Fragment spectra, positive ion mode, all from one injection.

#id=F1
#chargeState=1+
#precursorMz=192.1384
peak 58.065 I=13 C3H8N+
peak 98.097 I=3 C6H12N+
peak 105.070 I=9 C8H9+
peak 133.065 I=52 C9H9O+
peak 156.138 I=2
peak 174.149 I=9
peak 192.138 I=100 precursor
Result: Ion C12H18NO+, likely [M+H]+ of C12H17NO; structure open. Retention time: 104 s.
Chance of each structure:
- 0.18 (4-acetylphenyl)methyl-trimethylazanium, CC(=O)c1ccc(C[N+](C)(C)C)cc1 as [M]+
- 0.03 6-MAPDB, CNC(C)Cc1ccc2c(c1)OCC2 as [M+H]+
- 0.79 none of these

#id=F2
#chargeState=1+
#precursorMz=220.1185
peak 69.070 I=3 C5H9+
peak 72.044 I=8 C3H6NO+
peak 85.065 I=7 C5H9O+
peak 90.055 I=100 C3H8NO2+
peak 95.049 I=3 C6H7O+
peak 98.024 I=7 C4H4NO2+
peak 103.076 I=8 C5H11O2+ from *C(O)C(C)(C)CO
peak 116.034 I=14 C4H6NO3+ from *C(=O)NCCC(=O)O
peak 124.076 I=10 C7H10NO+
peak 142.086 I=7 C7H12NO2+
peak 184.097 I=24 C9H14NO3+
peak 202.107 I=36 C9H16NO4+
peak 220.118 I=53 precursor
Result: Level 2: pantothenic acid | C9H17NO5 | [M+H]+ | CC(C)(CO)C(O)C(=O)NCCC(=O)O. Class: Organic oxygen compounds / Organooxygen compounds. Retention time: 104 s.

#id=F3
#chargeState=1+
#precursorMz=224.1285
peak 58.065 I=9 C3H8N+
peak 60.081 I=6 C3H10N+
peak 79.054 I=6 C6H7+
peak 91.054 I=3 C7H7+
peak 93.070 I=19 C7H9+
peak 113.964 I=2
peak 119.049 I=4 C8H7O+
peak 121.065 I=15 C8H9O+
peak 141.959 I=2
peak 155.975 I=2
peak 159.969 I=2
peak 165.055 I=34 C9H9O3+
peak 177.956 I=1
peak 200.972 I=3
peak 224.128 I=100 precursor
Result: Ion formula C12H18NO3+; adduct and structure open. Retention time: 108 s.

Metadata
Study organism: Cyanobacteria
Mass spectrometer: Q Exactive
Study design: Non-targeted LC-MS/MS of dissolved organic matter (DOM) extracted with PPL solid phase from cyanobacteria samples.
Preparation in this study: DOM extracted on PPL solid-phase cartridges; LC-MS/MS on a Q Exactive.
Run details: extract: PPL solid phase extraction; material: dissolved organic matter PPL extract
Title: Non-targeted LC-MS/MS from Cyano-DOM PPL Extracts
